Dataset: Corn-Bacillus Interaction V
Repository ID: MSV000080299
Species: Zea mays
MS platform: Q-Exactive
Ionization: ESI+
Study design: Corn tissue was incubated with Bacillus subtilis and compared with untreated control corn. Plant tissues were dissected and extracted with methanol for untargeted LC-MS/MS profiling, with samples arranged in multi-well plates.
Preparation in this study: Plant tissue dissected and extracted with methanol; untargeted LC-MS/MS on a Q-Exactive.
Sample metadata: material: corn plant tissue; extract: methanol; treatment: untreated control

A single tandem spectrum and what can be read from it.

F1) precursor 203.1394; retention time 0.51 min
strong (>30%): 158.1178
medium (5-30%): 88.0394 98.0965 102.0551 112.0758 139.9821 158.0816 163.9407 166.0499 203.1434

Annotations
F1 (203.1394): Composition C9H19N2O3+; not identified further. Likely class: Carboxylic acids and derivatives.
Annotated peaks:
  158.1178: C8H16NO2+
  158.0816: C7H12NO3+
  112.0758: C6H10NO+
  102.0551: C4H8NO2+
  98.0965: C6H12N+
  88.0394: C3H6NO2+
